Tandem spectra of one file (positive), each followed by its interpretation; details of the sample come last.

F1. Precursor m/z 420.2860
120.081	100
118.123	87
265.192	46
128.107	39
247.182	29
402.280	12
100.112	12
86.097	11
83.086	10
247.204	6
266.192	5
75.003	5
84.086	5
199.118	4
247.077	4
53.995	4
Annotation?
Likely formula C23H37N3O4 ([M+H]+, ion C23H38N3O4+). Observed at 4.5 min.
Annotated peaks: 83.086: C6H11+; 86.097: C5H12N+; 100.112: C6H14N+; 118.123: C6H16NO+; 120.081: C8H10N+; 128.107: C7H14NO+; 247.182: C15H23N2O+; 265.192: C15H25N2O2+

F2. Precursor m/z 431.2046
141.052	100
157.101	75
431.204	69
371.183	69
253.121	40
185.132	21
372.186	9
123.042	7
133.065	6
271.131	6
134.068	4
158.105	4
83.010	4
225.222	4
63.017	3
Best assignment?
Likely formula C22H32O7 ([M+Na]+, ion C22H32NaO7+). Likely class: Prenol lipids. Observed at 4.7 min.
Annotated peaks: 83.010: C2H4NaO2+; 123.042: C5H8NaO2+; 133.065: C9H9O+; 141.052: C5H10NaO3+; 157.101: C12H13+; 253.121: C15H18NaO2+; 271.131: C15H20NaO3+; 371.183: C20H28NaO5+ (C2H4O2 lost); 431.204: C22H32NaO7+ precursor

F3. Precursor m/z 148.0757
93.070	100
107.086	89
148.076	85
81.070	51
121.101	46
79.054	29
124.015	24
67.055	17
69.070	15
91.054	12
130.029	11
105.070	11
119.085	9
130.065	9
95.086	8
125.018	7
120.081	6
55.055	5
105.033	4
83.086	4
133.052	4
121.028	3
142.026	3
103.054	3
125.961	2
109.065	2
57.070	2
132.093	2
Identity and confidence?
Ion formula C9H10NO+; adduct and structure open. Observed at 4.5 min.
Annotated peaks: 55.055: C4H7+ (C5H3NO lost); 67.055: C5H7+ (C4H3NO lost); 79.054: C6H7+ (C3H3NO lost); 81.070: C6H9+ (C3HNO lost); 91.054: C7H7+ (C2H3NO lost); 93.070: C7H9+ (C2HNO lost); 105.070: C8H9+ (HNCO lost); 120.081: C8H10N+ (CO lost); 130.065: C9H8N+ (H2O lost); 148.076: C9H10NO+ precursor

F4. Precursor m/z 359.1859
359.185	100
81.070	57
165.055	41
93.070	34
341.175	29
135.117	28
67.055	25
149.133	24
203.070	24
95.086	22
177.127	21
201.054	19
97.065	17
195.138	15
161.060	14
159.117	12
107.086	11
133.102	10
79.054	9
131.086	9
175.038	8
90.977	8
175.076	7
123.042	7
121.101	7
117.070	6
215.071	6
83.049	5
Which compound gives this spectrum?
Ion formula C21H27O5+; adduct and structure open. Observed at 4.5 min.
Annotated peaks: 67.055: C5H7+; 79.054: C6H7+; 81.070: C6H9+; 83.049: C5H7O+; 93.070: C7H9+; 95.086: C7H11+; 97.065: C6H9O+; 107.086: C8H11+; 117.070: C9H9+; 121.101: C9H13+; 131.086: C10H11+; 133.102: C10H13+; 135.117: C10H15+; 149.133: C11H17+; 159.117: C12H15+; 161.060: C10H9O2+; 165.055: C9H9O3+; 175.076: C11H11O2+; 177.127: C12H17O+; 195.138: C12H19O2+; 201.054: C12H9O3+; 203.070: C12H11O3+; 215.071: C13H11O3+; 341.175: C21H25O4+ (H2O lost); 359.185: C21H27O5+ precursor

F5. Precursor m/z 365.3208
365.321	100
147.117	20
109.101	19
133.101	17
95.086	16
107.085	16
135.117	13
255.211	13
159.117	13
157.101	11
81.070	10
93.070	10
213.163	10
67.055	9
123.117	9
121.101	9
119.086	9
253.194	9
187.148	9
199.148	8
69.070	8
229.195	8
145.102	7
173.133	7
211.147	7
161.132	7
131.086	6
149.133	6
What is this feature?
Ion formula C27H41+; adduct and structure open. Observed at 4.6 min.
Annotated peaks: 67.055: C5H7+; 69.070: C5H9+; 81.070: C6H9+; 93.070: C7H9+; 95.086: C7H11+; 107.085: C8H11+; 109.101: C8H13+; 119.086: C9H11+; 121.101: C9H13+; 123.117: C9H15+; 131.086: C10H11+; 133.101: C10H13+; 135.117: C10H15+; 145.102: C11H13+; 147.117: C11H15+; 149.133: C11H17+; 157.101: C12H13+; 159.117: C12H15+; 161.132: C12H17+; 173.133: C13H17+; 187.148: C14H19+; 199.148: C15H19+; 211.147: C16H19+; 213.163: C16H21+; 229.195: C17H25+; 255.211: C19H27+; 365.321: C27H41+ precursor

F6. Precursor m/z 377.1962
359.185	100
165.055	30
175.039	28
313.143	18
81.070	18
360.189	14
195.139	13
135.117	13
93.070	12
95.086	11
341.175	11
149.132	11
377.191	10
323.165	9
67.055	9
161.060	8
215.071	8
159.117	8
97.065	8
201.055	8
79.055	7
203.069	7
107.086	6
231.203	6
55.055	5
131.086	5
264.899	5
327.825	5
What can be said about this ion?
Likely formula C21H28O6 ([M+H]+, ion C21H29O6+). Observed at 4.6 min.
Annotated peaks: 55.055: C4H7+; 67.055: C5H7+; 79.055: C6H7+; 81.070: C6H9+; 93.070: C7H9+; 95.086: C7H11+; 97.065: C6H9O+; 107.086: C8H11+; 131.086: C10H11+; 135.117: C10H15+; 149.132: C11H17+; 159.117: C12H15+; 161.060: C10H9O2+; 165.055: C9H9O3+; 175.039: C10H7O3+; 195.139: C12H19O2+; 201.055: C12H9O3+; 215.071: C13H11O3+; 313.143: C19H21O4+ (C2H8O2 lost); 323.165: C21H23O3+ (3 H2O lost); 341.175: C21H25O4+ (2 H2O lost); 359.185: C21H27O5+ (H2O lost)

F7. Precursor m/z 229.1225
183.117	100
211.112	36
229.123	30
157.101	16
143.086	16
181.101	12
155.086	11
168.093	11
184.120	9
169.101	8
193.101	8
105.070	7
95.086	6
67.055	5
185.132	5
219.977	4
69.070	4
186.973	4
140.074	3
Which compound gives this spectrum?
Ion formula C15H17O2+; adduct and structure open. Observed at 4.6 min.
Annotated peaks: 67.055: C5H7+; 95.086: C7H11+; 105.070: C8H9+; 143.086: C11H11+ (C4H6O2 lost); 155.086: C12H11+ (C3H6O2 lost); 157.101: C12H13+ (C3H4O2 lost); 168.093: C13H12+•; 169.101: C13H13+ (C2H4O2 lost); 181.101: C14H13+ (CH4O2 lost); 183.117: C14H15+ (CH2O2 lost); 185.132: C14H17+ (CO2 lost); 193.101: C15H13+ (2 H2O lost); 211.112: C15H15O+ (H2O lost); 229.123: C15H17O2+ precursor

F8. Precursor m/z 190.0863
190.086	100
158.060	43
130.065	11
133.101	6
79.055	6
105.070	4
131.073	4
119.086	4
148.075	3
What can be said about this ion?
Likely formula C11H11NO2 ([M+H]+, ion C11H12NO2+). Observed at 4.7 min.
Annotated peaks: 79.055: C6H7+; 105.070: C8H9+ (C3H3NO2 lost); 119.086: C9H11+ (C2HNO2 lost); 130.065: C9H8N+ (C2H4O2 lost); 158.060: C10H8NO+ (CH4O lost); 190.086: C11H12NO2+ precursor

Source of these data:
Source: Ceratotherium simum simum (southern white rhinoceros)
MS platform: Q Exactive
This injection: health: healthy; extract: methanol-water (1:1); method: C18 reverse phase, positive ESI, Q Exactive; sex: female; material: feces
Title: SD Zoo - Rhino fecal samples 2019
Accession: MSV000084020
